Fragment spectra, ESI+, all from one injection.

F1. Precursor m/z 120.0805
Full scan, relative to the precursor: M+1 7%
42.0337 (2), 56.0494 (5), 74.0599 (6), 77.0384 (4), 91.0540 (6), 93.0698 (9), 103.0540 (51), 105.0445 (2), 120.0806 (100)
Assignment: Ion formula C8H10N+; adduct and structure open. May be an in-source fragment. RT 7.9 min. Collision energy 50.
Peak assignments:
  56.0494 C3H6N+
  77.0384 C6H5+
  91.0540 C7H7+
  93.0698 C7H9+
  103.0540 C8H7+
  120.0806 C8H10N+ (precursor)

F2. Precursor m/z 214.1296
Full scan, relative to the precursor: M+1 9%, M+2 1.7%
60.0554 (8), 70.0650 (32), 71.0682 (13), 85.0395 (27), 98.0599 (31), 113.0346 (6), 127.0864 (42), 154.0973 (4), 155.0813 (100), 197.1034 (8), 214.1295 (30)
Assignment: Ion formula C8H16N5O2+; adduct and structure open. Class: Carboxylic acids and derivatives. RT 7.8 min. Collision energy 50.
Peak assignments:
  70.0650 C4H8N+
  85.0395 C3H5N2O+
  98.0599 C5H8NO+
  113.0346 C4H5N2O2+
  127.0864 C6H11N2O+
  155.0813 C7H11N2O2+
  197.1034 C8H13N4O2+
  214.1295 C8H16N5O2+ (precursor)

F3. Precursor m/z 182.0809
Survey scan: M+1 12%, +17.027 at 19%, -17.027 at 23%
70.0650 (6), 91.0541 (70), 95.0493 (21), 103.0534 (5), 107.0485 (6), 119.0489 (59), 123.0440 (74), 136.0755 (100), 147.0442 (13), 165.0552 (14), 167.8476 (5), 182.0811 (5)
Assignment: Level 2: Tyrosine | C9H11NO3 | [M+H]+ | NC(Cc1ccc(O)cc1)C(=O)O. Belongs to Organic acids and derivatives > Carboxylic acids and derivatives. RT 7.8 min. Collision energy 50.
Peak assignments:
  91.0541 C7H7+
  95.0493 C6H7O+
  103.0534 C8H7+
  107.0485 C7H7O+
  119.0489 C8H7O+
  123.0440 C7H7O2+
  136.0755 C8H10NO+
  147.0442 C9H7O2+
  165.0552 C9H9O3+
  182.0811 C9H12NO3+ (precursor)

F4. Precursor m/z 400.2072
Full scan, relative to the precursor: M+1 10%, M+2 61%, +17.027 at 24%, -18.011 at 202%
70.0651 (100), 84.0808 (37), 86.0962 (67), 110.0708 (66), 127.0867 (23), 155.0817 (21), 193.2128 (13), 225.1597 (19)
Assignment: Ion formula C18H30N3O7+; adduct and structure open. This ion alone may not settle the call. RT 7.8 min. Collision energy 50.
Peak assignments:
  70.0651 C4H8N+
  84.0808 C5H10N+
  86.0962 C5H12N+
  110.0708 C5H8N3+
  127.0867 C6H11N2O+
  155.0817 C7H11N2O2+
  225.1597 C12H21N2O2+

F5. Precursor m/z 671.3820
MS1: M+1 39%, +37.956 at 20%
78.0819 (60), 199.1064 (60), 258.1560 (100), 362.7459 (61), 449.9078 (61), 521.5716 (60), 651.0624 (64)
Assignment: No confident match or formula. RT 7.8 min. Collision energy 50.

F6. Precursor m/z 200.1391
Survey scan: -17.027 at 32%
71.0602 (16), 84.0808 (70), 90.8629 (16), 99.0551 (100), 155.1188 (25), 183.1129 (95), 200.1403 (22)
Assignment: Ion formula C9H18N3O2+; adduct and structure open. Class: Carboxylic acids and derivatives. RT 7.9 min. Collision energy 50.
Ranked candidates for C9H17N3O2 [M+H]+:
  3-(4-aminobutyl)-6-methylpiperazine-2,5-dione, CC1NC(=O)C(CCCCN)NC1=O (0.27)
  other (0.73)
Peak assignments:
  71.0602 C3H7N2+
  84.0808 C5H10N+
  99.0551 C4H7N2O+
  183.1129 C9H15N2O2+
  200.1403 C9H18N3O2+ (precursor)

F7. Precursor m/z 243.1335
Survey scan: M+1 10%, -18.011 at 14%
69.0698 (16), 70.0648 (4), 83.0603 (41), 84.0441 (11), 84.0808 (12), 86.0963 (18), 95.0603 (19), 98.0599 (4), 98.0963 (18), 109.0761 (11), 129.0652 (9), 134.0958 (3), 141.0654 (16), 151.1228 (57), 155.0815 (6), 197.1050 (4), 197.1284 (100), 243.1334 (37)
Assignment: C11H19N2O4+; most likely C11H18N2O4 as [M+H]+. No structure assigned. Class: Carboxylic acids and derivatives. RT 7.9 min. Collision energy 50.
Peak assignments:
  69.0698 C5H9+
  83.0603 C4H7N2+
  84.0441 C4H6NO+
  84.0808 C5H10N+
  86.0963 C5H12N+
  95.0603 C5H7N2+
  98.0963 C6H12N+
  109.0761 C6H9N2+
  129.0652 C5H9N2O2+
  141.0654 C6H9N2O2+
  151.1228 C9H15N2+
  155.0815 C7H11N2O2+
  197.1284 C10H17N2O2+
  243.1334 C11H19N2O4+ (precursor)

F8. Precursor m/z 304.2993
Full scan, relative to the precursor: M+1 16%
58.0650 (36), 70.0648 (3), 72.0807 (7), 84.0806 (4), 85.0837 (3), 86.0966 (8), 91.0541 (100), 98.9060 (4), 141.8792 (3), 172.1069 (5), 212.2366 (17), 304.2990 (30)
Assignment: Ion formula C21H38N+; adduct and structure open. Class: Benzene and substituted derivatives. RT 7.9 min. Collision energy 50.
Peak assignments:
  58.0650 C3H8N+
  72.0807 C4H10N+
  84.0806 C5H10N+
  86.0966 C5H12N+
  91.0541 C7H7+
  212.2366 C14H30N+
  304.2990 C21H38N+ (precursor)

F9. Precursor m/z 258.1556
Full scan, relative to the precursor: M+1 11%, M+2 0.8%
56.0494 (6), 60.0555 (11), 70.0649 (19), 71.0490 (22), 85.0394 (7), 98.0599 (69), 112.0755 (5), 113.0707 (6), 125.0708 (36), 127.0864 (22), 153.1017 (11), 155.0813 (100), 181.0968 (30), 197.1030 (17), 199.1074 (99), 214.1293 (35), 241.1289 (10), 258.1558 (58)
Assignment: Ion formula C10H20N5O3+; adduct and structure open. RT 7.8 min. Collision energy 50.
Peak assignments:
  56.0494 C3H6N+
  70.0649 C4H8N+
  71.0490 C4H7O+
  85.0394 C3H5N2O+
  98.0599 C5H8NO+
  112.0755 C6H10NO+
  113.0707 C5H9N2O+
  125.0708 C6H9N2O+
  127.0864 C6H11N2O+
  153.1017 C8H13N2O+
  155.0813 C7H11N2O2+
  181.0968 C9H13N2O2+
  197.1030 C8H13N4O2+
  199.1074 C9H15N2O3+
  214.1293 C8H16N5O2+
  241.1289 C10H17N4O3+
  258.1558 C10H20N5O3+ (precursor)

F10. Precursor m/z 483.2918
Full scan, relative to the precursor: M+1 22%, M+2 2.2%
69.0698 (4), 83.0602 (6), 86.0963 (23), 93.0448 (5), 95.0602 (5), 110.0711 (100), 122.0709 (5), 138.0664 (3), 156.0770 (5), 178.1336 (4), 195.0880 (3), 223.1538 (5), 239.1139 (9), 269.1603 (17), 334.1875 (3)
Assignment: C22H39N6O6+; most likely C22H38N6O6 as [M+H]+. No structure assigned. Class: Polypeptides. RT 7.8 min. Collision energy 50.
Peak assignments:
  83.0602 C4H7N2+
  86.0963 C5H12N+
  93.0448 C5H5N2+
  95.0602 C5H7N2+
  110.0711 C5H8N3+
  122.0709 C6H8N3+
  156.0770 C6H10N3O2+
  223.1538 C10H23O5+
  239.1139 C10H15N4O3+
  269.1603 C12H21N4O3+

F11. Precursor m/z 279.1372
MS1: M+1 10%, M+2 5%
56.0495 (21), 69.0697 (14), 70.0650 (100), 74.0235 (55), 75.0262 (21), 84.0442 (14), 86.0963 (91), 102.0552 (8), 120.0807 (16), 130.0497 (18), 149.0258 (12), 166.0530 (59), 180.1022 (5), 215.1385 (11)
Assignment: C11H23N2O4S+; most likely C11H22N2O4S as [M+H]+. No structure assigned. Class: Carboxylic acids and derivatives. RT 7.9 min. Collision energy 50.
Ranked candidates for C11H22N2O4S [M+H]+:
  Ile-Met(O), CCC(C)C(N)C(=O)NC(CC[S+](C)[O-])C(=O)O (0.32)
  CC(C)CC(N)C(=O)NC(CCS(C)=O)C(=O)O (0.09)
  other (0.59)
Peak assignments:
  56.0495 C3H6N+
  69.0697 C5H9+
  70.0650 C4H8N+
  74.0235 C2H4NO2+
  84.0442 C4H6NO+
  86.0963 C5H12N+
  102.0552 C4H8NO2+
  120.0807 C8H10N+
  130.0497 C5H8NO3+
  166.0530 C5H12NO3S+
  180.1022 C10H14NO2+
  215.1385 C10H19N2O3+

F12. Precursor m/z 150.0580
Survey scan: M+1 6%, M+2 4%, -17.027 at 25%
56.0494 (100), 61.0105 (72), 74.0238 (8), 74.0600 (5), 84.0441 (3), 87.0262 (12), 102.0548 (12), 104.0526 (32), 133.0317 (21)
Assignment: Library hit: Methionine; C5H11NO2S; [M+H]+; CSCCC(N)C(=O)O. No standard was run, so an isomer is possible. (Carboxylic acids and derivatives). RT 7.9 min. Collision energy 50.
Peak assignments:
  56.0494 C3H6N+
  61.0105 C2H5S+
  74.0238 C2H4NO2+
  74.0600 C3H8NO+
  84.0441 C4H6NO+
  87.0262 C4H7S+
  102.0548 C4H8NO2+
  104.0526 C4H10NS+
  133.0317 C5H9O2S+

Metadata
Organism or sample type: Escherichia coli
Instrument: Thermo Orbitrap Exploris 240
Sample: time: 0 h; strain: clinical isolate; dose: 4x MIC; material: culture supernatant
Data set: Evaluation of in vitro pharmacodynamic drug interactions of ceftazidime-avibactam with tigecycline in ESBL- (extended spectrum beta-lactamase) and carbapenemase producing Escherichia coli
